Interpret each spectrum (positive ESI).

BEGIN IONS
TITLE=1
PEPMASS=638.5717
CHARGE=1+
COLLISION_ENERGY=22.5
67.0594 45
95.0855 38
265.2524 77 C18H33O+
339.2891 999 C21H39O3+
603.5345 838 C39H71O4+ (H2O + NH3 lost)
END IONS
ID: Fragments are those of a diacylglycerol. Mass fits DG 18:1_18:1, C39H72O5, as [M+NH4]+. Retention 10.5 min.

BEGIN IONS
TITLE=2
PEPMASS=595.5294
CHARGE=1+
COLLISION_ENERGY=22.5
57.0702 72 C4H9+
71.0856 79 C5H11+
81.0698 75 C6H9+
83.0856 87 C6H11+
95.0856 122 C7H11+
97.1012 65 C7H13+
109.1010 96 C8H13+
123.1168 65 C9H15+
239.2372 77 C16H31O+
265.2520 105 C18H33O+
313.2736 660 C19H37O3+
339.2889 580 C21H39O3+
577.5186 999 C37H69O4+ (H2O lost)
END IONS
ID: Tentative composition C37H71O5+. Retention 10.4 min.

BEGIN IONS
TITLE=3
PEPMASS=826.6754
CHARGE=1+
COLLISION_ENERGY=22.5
184.0732 39
247.2419 32
252.2684 140 C17H34N+
264.2683 999 C18H34N+
282.2790 101 C18H36NO+
382.3678 35
616.6041 143 C41H78NO2+
628.6021 585 C42H78NO2+
630.6166 110 C42H80NO2+
646.6121 226 C42H80NO3+
808.6664 98 C48H90NO8+ (H2O lost)
END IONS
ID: Lipid HexCer 42:2;O3 (C48H91NO9, [M+H]+); chains and positions are not fixed. (p = 0.96). Retention 10.5 min.

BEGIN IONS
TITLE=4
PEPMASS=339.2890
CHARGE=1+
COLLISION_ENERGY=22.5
55.0547 19 C4H7+
57.0339 19 C3H5O+
69.0700 36 C5H9+
81.0699 71 C6H9+
83.0856 62 C6H11+
88.1120 22
95.0856 89 C7H11+
97.1012 83 C7H13+
109.1014 29 C8H13+
121.1015 33 C9H13+
135.1169 21 C10H15+
177.1646 19 C13H21+
265.2528 70 C18H33O+ (C3H6O2 lost)
339.2890 999 C21H39O3+ (precursor)
END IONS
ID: Ion formula C21H39O3+; adduct and structure open. Class: Glycerolipids. May be an in-source fragment. (p = 1.00). Retention 10.4 min.

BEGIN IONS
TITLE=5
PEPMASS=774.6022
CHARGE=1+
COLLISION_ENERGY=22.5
184.0739 155 C5H15NO4P+
633.5800 999 C41H77O4+
END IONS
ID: Ion formula C43H85NO8P+; adduct and structure open. Class: Glycerophospholipids. (p = 0.96). Retention 10.7 min.

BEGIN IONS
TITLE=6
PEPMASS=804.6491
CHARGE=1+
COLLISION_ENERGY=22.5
184.0734 999 C5H15NO4P+
185.0771 43
186.0780 53
END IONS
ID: Level 3: PC 37:0 | C45H90NO8P | [M+H]+. Sum composition; the individual chains are not resolved. Retention 10.7 min.

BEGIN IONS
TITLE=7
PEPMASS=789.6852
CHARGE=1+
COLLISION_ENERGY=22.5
184.0733 999 C5H15NO4P+
END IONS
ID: Likely formula C45H93N2O6P ([M+H]+, ion C45H94N2O6P+). (p = 0.92). Retention 10.7 min.

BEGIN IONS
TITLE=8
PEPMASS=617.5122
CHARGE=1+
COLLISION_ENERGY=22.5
313.2760 5
339.2888 6
361.2707 5 C21H38NaO3+
617.5112 999 C37H70NaO5+ (precursor)
END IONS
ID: Tentative composition C37H70NaO5+. Retention 10.6 min.

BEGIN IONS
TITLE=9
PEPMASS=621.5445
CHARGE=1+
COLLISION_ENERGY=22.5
57.0704 54 C4H9+
83.0852 58 C6H11+
95.0854 71 C7H11+
96.0326 49
166.0841 47
175.9141 43
264.2684 104
265.2520 102 C18H33O+
319.1525 56
339.2890 999 C21H39O3+
454.4331 47
494.9793 48
603.5333 836 C39H71O4+ (H2O lost)
621.5361 173
END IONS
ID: Likely formula C39H72O5 ([M+H]+, ion C39H73O5+). Class: Glycerolipids. (p = 0.97). Retention 10.5 min.

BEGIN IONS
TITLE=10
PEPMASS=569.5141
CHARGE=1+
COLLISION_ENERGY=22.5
57.0702 120 C4H9+
71.0857 99 C5H11+
81.0698 57 C6H9+
85.1012 79 C6H13+
95.0856 96 C7H11+
97.1012 32
109.1012 72 C8H13+
239.2366 136 C16H31O+
313.2738 999 C19H37O3+
341.3053 34
551.5035 930 C35H67O4+ (H2O lost)
END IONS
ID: Likely formula C35H68O5 ([M+H]+, ion C35H69O5+). Class: Glycerolipids. (p = 0.99). Retention 10.4 min.

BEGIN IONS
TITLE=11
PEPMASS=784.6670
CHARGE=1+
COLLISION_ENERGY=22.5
184.0731 55
252.2678 68 C17H34N+
264.2684 999 C18H34N+
282.2782 85 C18H36NO+
574.5922 35
586.5944 96 C40H76NO+
588.6084 41 C40H78NO+
604.6022 191 C40H78NO2+
766.6561 134 C46H88NO7+ (H2O lost)
END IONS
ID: [M+H]+ of HexCer 18:1;O2/22:0, C46H89NO8 (rule-based lipid annotation). Double-bond positions are not determined. Retention 10.7 min.

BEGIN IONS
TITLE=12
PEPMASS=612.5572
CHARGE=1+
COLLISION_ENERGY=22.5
57.0700 31
71.0856 35
81.0698 37
83.0854 37
95.0854 50 C7H11+
97.1011 33
109.1011 31
239.2367 45 C16H31O+
265.2521 51 C18H33O+
311.2578 89 C19H35O3+
313.2735 999 C19H37O3+
339.2890 873 C21H39O3+
341.3048 83 C21H41O3+
577.5187 952 C37H69O4+ (H2O + NH3 lost)
END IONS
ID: Fragments are those of a diacylglycerol. Mass fits DG 16:0_18:1, C37H70O5, as [M+NH4]+. Retention 10.5 min.

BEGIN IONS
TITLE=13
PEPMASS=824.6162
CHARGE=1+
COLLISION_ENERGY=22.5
75.9553 35
119.0855 31
184.0735 215 C5H15NO4P+
203.1806 39
397.3676 445 C25H49O3+
407.9130 31
683.5963 999 C45H79O4+
END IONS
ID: Ion formula C47H87NO8P+; adduct and structure open. Class: Glycerophospholipids. (p = 1.00). Retention 10.7 min.

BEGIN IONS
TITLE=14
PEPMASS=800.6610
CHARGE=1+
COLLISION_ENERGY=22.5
184.0730 107 C9H12O4+•
236.2365 51 C16H30N+
252.2684 164 C17H34N+
264.2684 999 C18H34N+
282.2794 69 C18H36NO+
356.3514 74 C22H46NO2+
590.5884 157 C39H76NO2+
602.5872 782 C40H76NO2+
604.6017 92 C40H78NO2+
620.5975 317 C40H78NO3+
659.5887 103
782.6517 141 C46H88NO8+ (H2O lost)
END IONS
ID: Likely formula C46H89NO9 ([M+H]+, ion C46H90NO9+). Class: Fatty Acyls. (p = 0.95). Retention 10.5 min.

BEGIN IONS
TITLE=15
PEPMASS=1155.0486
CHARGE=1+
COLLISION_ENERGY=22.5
164.1491 31
230.2333 34
313.2737 999 C19H37O3+
538.1707 34
551.5029 842
741.3477 38
END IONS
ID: Tentative composition C70H140NO10+. Retention 10.4 min.

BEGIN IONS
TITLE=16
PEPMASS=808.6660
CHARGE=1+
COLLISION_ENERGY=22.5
252.2684 182 C17H34N+
264.2685 999 C18H34N+
282.2789 47 C18H36NO+
616.6021 132 C41H78NO2+
628.6016 659 C42H78NO2+
630.6180 126 C42H80NO2+
646.6107 148 C42H80NO3+
808.6616 141 C48H90NO8+ (precursor)
END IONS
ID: [M+H]+ of HexCer 18:1;O2/24:2, C48H89NO8 (rule-based lipid annotation). Double-bond positions are not determined. Retention 10.5 min.

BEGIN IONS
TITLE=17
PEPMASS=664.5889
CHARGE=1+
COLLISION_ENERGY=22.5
60.0447 84 C2H6NO+
68.0372 33
88.1123 43 C5H14N+
96.0712 38
123.1172 58 C9H15+
234.7870 38
236.2364 79 C16H30N+
264.2685 66 C18H34N+
339.2897 689 C21H39O3+
365.3046 644 C23H41O3+
602.5851 147 C40H76NO2+ (CH2O3 lost)
629.5507 999 C41H73O4+ (H2O + NH3 lost)
END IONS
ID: Lipid: DG 18:1_20:2 (C41H74O5, [M+NH4]+). Retention 10.6 min.

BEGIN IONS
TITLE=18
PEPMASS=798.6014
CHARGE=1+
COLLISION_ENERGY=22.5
73.0647 31
205.1974 49
271.2420 33
369.3362 479 C23H45O3+
657.5819 999 C43H77O4+
END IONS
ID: PE 40:3, C45H84NO8P, [M+H]+; phosphatidylethanolamine by its class-specific fragments. Only the total of carbons and double bonds is known. Retention 10.5 min.

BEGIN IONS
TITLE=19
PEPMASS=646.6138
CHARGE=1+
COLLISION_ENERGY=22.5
250.2526 64 C17H32N+
262.2527 999 C18H32N+
264.2685 83 C18H34N+
280.2632 125 C18H34NO+
598.5856 30
610.5909 65 C42H76NO+ (2 H2O lost)
628.6030 182 C42H78NO2+ (H2O lost)
END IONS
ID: Likely formula C42H79NO3 ([M+H]+, ion C42H80NO3+). Class: Fatty Acyls. (p = 0.98). Retention 10.7 min.

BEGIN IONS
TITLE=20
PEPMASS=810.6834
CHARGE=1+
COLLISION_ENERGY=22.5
252.2681 93 C17H34N+
264.2684 999 C18H34N+
282.2793 101 C18H36NO+
600.6077 36
612.6072 130 C42H78NO+
630.6183 220 C42H80NO2+
792.6704 139 C48H90NO7+ (H2O lost)
END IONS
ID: Lipid: HexCer 18:1;O2/24:1 (C48H91NO8, [M+H]+). Double-bond positions are not determined. Retention 10.6 min.

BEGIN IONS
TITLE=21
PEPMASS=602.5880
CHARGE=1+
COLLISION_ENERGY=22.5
250.2527 87 C17H32N+
262.2528 999 C18H32N+
280.2634 144 C18H34NO+
283.2645 30
584.5720 42
602.5892 140 C40H76NO2+ (precursor)
END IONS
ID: Ion formula C40H76NO2+; adduct and structure open. Class: Fatty Acyls. (p = 1.00). Retention 10.8 min.

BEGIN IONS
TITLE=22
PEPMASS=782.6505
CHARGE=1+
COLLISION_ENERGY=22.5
130.0944 44
184.0738 97
252.2686 73 C17H34N+
264.2681 999 C18H34N+
398.0532 62
425.2023 53
602.5852 479 C40H76NO2+
604.6041 71 C40H78NO2+
782.6440 51 C46H88NO8+ (precursor)
END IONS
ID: Fragments are those of a hexosylceramide. Mass fits HexCer 18:1;O2/22:1, C46H87NO8, as [M+H]+. Retention 10.5 min.

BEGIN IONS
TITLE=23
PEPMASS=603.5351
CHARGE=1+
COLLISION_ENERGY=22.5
67.0544 37 C5H7+
67.0597 36
69.0700 115 C5H9+
81.0698 130 C6H9+
83.0855 108 C6H11+
95.0853 190 C7H11+
97.1014 94 C7H13+
109.1012 100 C8H13+
121.1014 52 C9H13+
125.1327 34 C9H17+
135.1170 38 C10H15+
151.1480 40 C11H19+
265.2525 194 C18H33O+
603.5345 999 C39H71O4+ (precursor)
END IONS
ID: Ion formula C39H71O4+; adduct and structure open. Class: Glycerolipids. (p = 1.00). Retention 10.5 min.

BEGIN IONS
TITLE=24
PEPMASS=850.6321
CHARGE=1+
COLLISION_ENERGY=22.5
113.8530 59
129.9268 56
203.1808 56
306.9661 71
372.3358 82
423.3833 298 C27H51O3+
709.6128 999 C47H81O4+
774.9896 80
END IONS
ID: phosphatidylethanolamine; PE 44:5; C49H88NO8P; [M+H]+. Retention 10.7 min.

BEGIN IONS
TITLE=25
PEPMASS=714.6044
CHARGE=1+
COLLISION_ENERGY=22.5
95.0856 167 C7H11+
101.8736 108
109.1017 151 C8H13+
123.1174 103 C9H15+
127.0752 108 C7H11O2+
141.8859 138
142.9483 106
178.0426 116
180.8654 125
204.9659 112
339.2889 999 C21H39O3+
341.2834 228 C24H37O+
415.3197 160 C27H43O3+
679.5687 222 C45H75O4+ (H2O + NH3 lost)
END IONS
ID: Head-group and chain ions give diacylglycerol: DG 18:1_24:5, C45H76O5, [M+NH4]+. Chain lengths come from the fragments; sn-positions and double-bond positions are open. Retention 10.4 min.

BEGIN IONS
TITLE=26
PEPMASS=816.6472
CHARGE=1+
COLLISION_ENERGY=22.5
184.0733 999 C5H15NO4P+
816.6470 67 C46H91NO8P+ (precursor)
END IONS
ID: Likely formula C46H90NO8P ([M+H]+, ion C46H91NO8P+). Class: Glycerophospholipids. (p = 1.00). Retention 10.5 min.

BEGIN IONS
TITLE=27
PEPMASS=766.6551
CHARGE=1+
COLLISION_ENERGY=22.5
88.1120 49 C5H14N+
102.1279 59 C6H16N+
115.1146 31
252.2682 34
264.2684 999 C18H34N+
282.2807 40 C18H36NO+
574.5916 34
586.5895 119 C40H76NO+
588.2298 33
588.6070 54 C40H78NO+
742.4453 30
766.6514 198 C46H88NO7+ (precursor)
END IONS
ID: Likely formula C46H89NO8 ([M+H-H2O]+, ion C46H88NO7+). (p = 0.95). Retention 10.7 min.

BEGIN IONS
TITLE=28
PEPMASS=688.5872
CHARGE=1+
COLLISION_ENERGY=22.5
81.0700 180 C6H9+
95.0854 171 C7H11+
133.1017 152 C10H13+
144.1670 110
145.1011 136 C11H13+
292.7357 125
313.2470 145
341.3052 999 C21H41O3+
367.3212 440 C23H43O3+
368.3730 115
387.2898 482 C25H39O3+
541.7455 127
648.6724 140
653.5462 562
END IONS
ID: Level 3: DG 40:5 | C43H74O5 | [M+NH4]+. Retention 10.5 min.

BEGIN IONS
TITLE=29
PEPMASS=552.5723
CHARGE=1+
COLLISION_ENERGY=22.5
268.2997 999 C18H38N+
284.2930 242
286.3099 235 C18H40NO+
534.5610 772 C36H72NO+ (H2O lost)
552.5733 313 C36H74NO2+ (precursor)
END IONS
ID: Likely formula C36H73NO2 ([M+H]+, ion C36H74NO2+). (p = 0.98). Retention 10.5 min.
Structure candidates for C36H73NO2 [M+H]+, most likely first: N-[(2S,3R)-3-hydroxyoctadecan-2-yl]octadecanamide, CCCCCCCCCCCCCCCCCC(=O)NC(C)C(O)CCCCCCCCCCCCCCC 30%; N-(12-hydroxyoctadecyl)octadecanamide, CCCCCCCCCCCCCCCCCC(=O)NCCCCCCCCCCCC(O)CCCCCC 4%; none of these 66%

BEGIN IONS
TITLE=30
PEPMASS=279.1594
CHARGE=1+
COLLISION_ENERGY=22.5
57.0702 31
149.0233 999 C8H5O3+
205.0858 37
END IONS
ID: Ion formula C16H23O4+; adduct and structure open. (p = 1.00). Retention 10.6 min.
Structure candidates for C16H22O4 [M+H]+, most likely first: Dibutyl phthalate, CCCCOC(=O)c1ccccc1C(=O)OCCCC 44%; Diisobutyl phthalate, CC(C)COC(=O)c1ccccc1C(=O)OCC(C)C 6%; Butyl isobutyl phthalate, CCCCOC(=O)c1ccccc1C(=O)OCC(C)C 6%; Octyl hydrogen phthalate, CCCCCCCCOC(=O)c1ccccc1C(=O)O 4%; none of these 40%

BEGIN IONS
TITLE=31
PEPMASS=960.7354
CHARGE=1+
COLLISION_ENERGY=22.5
88.1121 38
169.0667 31
213.7921 34
252.2672 45 C17H34N+
264.2685 999 C18H34N+
282.2794 63 C18H36NO+
462.3724 39
468.8574 30
590.6965 33
600.6056 202 C41H78NO+
618.6184 596 C41H80NO2+
942.7286 196 C53H100NO12+ (H2O lost)
END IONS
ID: Likely formula C53H101NO13 ([M+H]+, ion C53H102NO13+). Class: Sphingolipids. (p = 0.98). Retention 10.8 min.

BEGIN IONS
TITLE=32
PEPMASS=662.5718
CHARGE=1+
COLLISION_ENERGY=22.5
57.0701 38
71.0856 49 C5H11+
81.0699 43 C6H9+
95.0855 71 C7H11+
119.0855 44 C9H11+
133.1015 48 C10H13+
171.1168 41 C13H15+
189.1640 41 C14H21+
203.1791 161 C15H23+
269.2264 172 C20H29+
287.2366 152 C20H31O+
341.3049 999 C21H41O3+
361.2729 159 C23H37O3+
627.5357 107 C41H71O4+ (H2O + NH3 lost)
END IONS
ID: [M+NH4]+ of DG 18:0_20:4, C41H72O5 (rule-based lipid annotation). Retention 10.5 min.

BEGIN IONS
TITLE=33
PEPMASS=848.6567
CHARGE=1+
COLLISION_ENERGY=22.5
438.2502 10 C23H36NO7+
452.9467 12
707.5926 14
848.6579 999 C48H91NNaO9+ (precursor)
END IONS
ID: Lipid HexCer 42:2;O3 (C48H91NO9, [M+Na]+); chains and positions are not fixed. This ion alone may not settle the call. (p = 0.90). Retention 10.4 min.

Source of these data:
Source: Homo sapiens
MS platform: Thermo Q Exactive Orbitrap
Run details: treatment: desaturase inhibitor; time: 24 h; method: Reversed phase; Acquity CSH C18 (100 x 2.1mm, 1.7um); material: HepG2 cells; strain: HepG2
Title: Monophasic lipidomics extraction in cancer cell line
